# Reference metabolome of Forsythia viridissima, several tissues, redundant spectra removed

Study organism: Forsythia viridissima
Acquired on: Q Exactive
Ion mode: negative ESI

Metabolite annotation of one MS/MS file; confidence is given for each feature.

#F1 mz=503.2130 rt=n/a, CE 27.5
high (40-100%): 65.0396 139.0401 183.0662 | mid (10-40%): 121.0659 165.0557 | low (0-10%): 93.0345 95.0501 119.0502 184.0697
Best ion formula, uncertain: C23H35O12-. (p = 0.70).
Peak assignments: 183.0662 = C9H11O4- | 165.0557 = C9H9O3- | 139.0401 = C7H7O3- | 121.0659 = C8H9O- | 65.0396 = C5H5-

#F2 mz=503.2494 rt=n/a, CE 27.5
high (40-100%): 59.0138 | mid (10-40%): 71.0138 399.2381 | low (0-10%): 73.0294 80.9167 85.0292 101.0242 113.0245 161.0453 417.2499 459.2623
Likely formula C24H40O11 ([M-H]-, ion C24H39O11-). Likely class: Prenol lipids. (p = 0.95).
Peak assignments: 417.2499 = C21H37O8- (loss of C3H2O3) | 161.0453 = C6H9O5- | 113.0245 = C5H5O3- | 101.0242 = C4H5O3- | 85.0292 = C4H5O2- | 71.0138 = C3H3O2- | 59.0138 = C2H3O2-

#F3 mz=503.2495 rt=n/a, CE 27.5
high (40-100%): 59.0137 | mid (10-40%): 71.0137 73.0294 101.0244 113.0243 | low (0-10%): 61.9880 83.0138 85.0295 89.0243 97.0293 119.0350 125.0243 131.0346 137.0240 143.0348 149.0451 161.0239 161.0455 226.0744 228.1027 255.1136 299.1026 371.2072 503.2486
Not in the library, but it fragments like Salvionoside B (CC1=CC(=O)CC(C)(C)C1C=CC(C)OC1OC(CO)C(O)C(O)C1OC1OCC(O)(CO)C1O) offset by +2.0157 = +H2. Ion C24H39O11-, neutral C24H40O11. Treat the relationship as a lead only.
Peak assignments: 503.2486 = C24H39O11- precursor | 113.0243 = C5H5O3- | 101.0244 = C4H5O3- | 97.0293 = C5H5O2- | 89.0243 = C3H5O3- | 85.0295 = C4H5O2- | 83.0138 = C4H3O2- | 73.0294 = C3H5O2- | 71.0137 = C3H3O2- | 59.0137 = C2H3O2-

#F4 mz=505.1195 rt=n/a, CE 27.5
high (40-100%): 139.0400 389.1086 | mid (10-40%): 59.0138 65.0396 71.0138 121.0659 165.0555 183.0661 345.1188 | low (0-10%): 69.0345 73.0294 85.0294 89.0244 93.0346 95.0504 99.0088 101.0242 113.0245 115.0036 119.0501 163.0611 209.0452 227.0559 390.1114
Likely formula C20H26O15 ([M-H]-, ion C20H25O15-). (p = 0.96).
Peak assignments: 389.1086 = C16H21O11- | 345.1188 = C15H21O9- | 209.0452 = C10H9O5- | 183.0661 = C9H11O4- | 165.0555 = C9H9O3- | 139.0400 = C7H7O3- | 121.0659 = C8H9O- | 115.0036 = C4H3O4- | 113.0245 = C5H5O3- | 101.0242 = C4H5O3- | 93.0346 = C6H5O- | 89.0244 = C3H5O3- | 85.0294 = C4H5O2- | 71.0138 = C3H3O2- | 69.0345 = C4H5O- | 65.0396 = C5H5- | 59.0138 = C2H3O2-

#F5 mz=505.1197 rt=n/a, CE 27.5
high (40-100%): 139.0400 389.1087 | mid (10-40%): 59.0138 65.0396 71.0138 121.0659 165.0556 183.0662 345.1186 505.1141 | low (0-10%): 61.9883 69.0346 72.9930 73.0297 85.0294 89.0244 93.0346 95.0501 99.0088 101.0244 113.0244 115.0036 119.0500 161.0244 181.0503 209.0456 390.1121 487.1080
Likely formula C20H26O15 ([M-H]-, ion C20H25O15-). (p = 0.96).
Peak assignments: 389.1087 = C16H21O11- | 209.0456 = C10H9O5- | 183.0662 = C9H11O4- | 165.0556 = C9H9O3- | 139.0400 = C7H7O3- | 121.0659 = C8H9O- | 113.0244 = C5H5O3- | 101.0244 = C4H5O3- | 93.0346 = C6H5O- | 89.0244 = C3H5O3- | 85.0294 = C4H5O2- | 72.9930 = C2HO3- | 71.0138 = C3H3O2- | 69.0346 = C4H5O- | 65.0396 = C5H5- | 59.0138 = C2H3O2-

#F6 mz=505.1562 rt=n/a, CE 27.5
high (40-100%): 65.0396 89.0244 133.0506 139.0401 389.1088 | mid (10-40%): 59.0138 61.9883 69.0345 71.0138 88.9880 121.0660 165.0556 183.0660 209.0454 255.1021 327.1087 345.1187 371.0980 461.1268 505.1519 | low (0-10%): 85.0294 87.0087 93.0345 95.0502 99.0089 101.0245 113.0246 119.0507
Ion formula C21H29O14-; adduct and structure open. (p = 1.00).
Peak assignments: 505.1519 = C21H29O14- precursor | 389.1088 = C16H21O11- | 327.1087 = C15H19O8- | 209.0454 = C10H9O5- | 183.0660 = C9H11O4- | 165.0556 = C9H9O3- | 139.0401 = C7H7O3- | 133.0506 = C5H9O4- | 121.0660 = C8H9O- | 119.0507 = C8H7O- | 113.0246 = C5H5O3- | 101.0245 = C4H5O3- | 99.0089 = C4H3O3- | 95.0502 = C6H7O- | 93.0345 = C6H5O- | 89.0244 = C3H5O3- | 88.9880 = C2HO4- | 87.0087 = C3H3O3- | 85.0294 = C4H5O2- | 71.0138 = C3H3O2- | 69.0345 = C4H5O- | 65.0396 = C5H5- | 59.0138 = C2H3O2-

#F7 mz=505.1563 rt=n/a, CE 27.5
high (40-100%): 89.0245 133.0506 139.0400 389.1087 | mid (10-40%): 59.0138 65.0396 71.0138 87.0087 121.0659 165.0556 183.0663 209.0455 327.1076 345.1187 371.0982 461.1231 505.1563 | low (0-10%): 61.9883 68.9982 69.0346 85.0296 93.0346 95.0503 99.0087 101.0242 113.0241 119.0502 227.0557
Ion formula C21H29O14-; adduct and structure open. (p = 1.00).
Peak assignments: 505.1563 = C21H29O14- precursor | 389.1087 = C16H21O11- | 371.0982 = C16H19O10- | 227.0557 = C10H11O6- | 209.0455 = C10H9O5- | 183.0663 = C9H11O4- | 165.0556 = C9H9O3- | 139.0400 = C7H7O3- | 133.0506 = C5H9O4- | 121.0659 = C8H9O- | 119.0502 = C8H7O- | 113.0241 = C5H5O3- | 101.0242 = C4H5O3- | 99.0087 = C4H3O3- | 95.0503 = C6H7O- | 93.0346 = C6H5O- | 89.0245 = C3H5O3- | 87.0087 = C3H3O3- | 85.0296 = C4H5O2- | 71.0138 = C3H3O2- | 69.0346 = C4H5O- | 68.9982 = C3HO2- | 65.0396 = C5H5- | 59.0138 = C2H3O2-

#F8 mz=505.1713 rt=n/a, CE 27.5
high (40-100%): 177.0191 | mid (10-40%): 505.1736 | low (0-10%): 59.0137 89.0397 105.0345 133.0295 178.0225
Likely formula C25H30O11 ([M-H]-, ion C25H29O11-). (p = 0.98).
Peak assignments: 505.1736 = C25H29O11- precursor | 177.0191 = C9H5O4- | 133.0295 = C8H5O2-

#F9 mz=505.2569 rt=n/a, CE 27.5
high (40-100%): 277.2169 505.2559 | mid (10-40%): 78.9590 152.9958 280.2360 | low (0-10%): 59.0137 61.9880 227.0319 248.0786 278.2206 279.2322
Lipid: LPG 18:3 (C24H43O9P, [M-H]-).
Peak assignments: 505.2559 = C24H42O9P- precursor | 277.2169 = C18H29O2- | 152.9958 = C3H6O5P- | 78.9590 = O3P- | 59.0137 = C2H3O2-

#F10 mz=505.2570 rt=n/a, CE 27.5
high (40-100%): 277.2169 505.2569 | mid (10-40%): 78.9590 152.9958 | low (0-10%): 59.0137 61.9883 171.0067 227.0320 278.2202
Level 3: LPG 18:3 | C24H43O9P | [M-H]-.
Peak assignments: 505.2569 = C24H42O9P- precursor | 277.2169 = C18H29O2- | 152.9958 = C3H6O5P- | 78.9590 = O3P-

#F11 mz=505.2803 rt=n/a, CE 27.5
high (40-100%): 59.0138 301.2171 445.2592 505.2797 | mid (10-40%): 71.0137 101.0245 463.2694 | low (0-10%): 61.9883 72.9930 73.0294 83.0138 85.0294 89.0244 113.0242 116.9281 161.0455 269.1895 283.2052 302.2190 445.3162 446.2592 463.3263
Ion formula C28H41O8-; adduct and structure open. Likely class: Prenol lipids. (p = 0.99).
Peak assignments: 505.2797 = C28H41O8- precursor | 445.2592 = C26H37O6- (loss of C2H4O2) | 301.2171 = C20H29O2- | 113.0242 = C5H5O3- | 101.0245 = C4H5O3- | 85.0294 = C4H5O2- | 73.0294 = C3H5O2- | 71.0137 = C3H3O2- | 59.0138 = C2H3O2-

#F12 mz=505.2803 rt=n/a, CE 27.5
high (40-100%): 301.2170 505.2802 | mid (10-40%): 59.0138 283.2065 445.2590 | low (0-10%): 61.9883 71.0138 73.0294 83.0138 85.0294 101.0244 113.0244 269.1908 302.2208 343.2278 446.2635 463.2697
Ion formula C28H41O8-; adduct and structure open. Likely class: Prenol lipids. (p = 0.99).
Peak assignments: 505.2802 = C28H41O8- precursor | 463.2697 = C26H39O7- (loss of C2H2O) | 343.2278 = C22H31O3- | 301.2170 = C20H29O2- | 283.2065 = C20H27O- | 113.0244 = C5H5O3- | 101.0244 = C4H5O3- | 85.0294 = C4H5O2- | 73.0294 = C3H5O2- | 71.0138 = C3H3O2- | 59.0138 = C2H3O2-
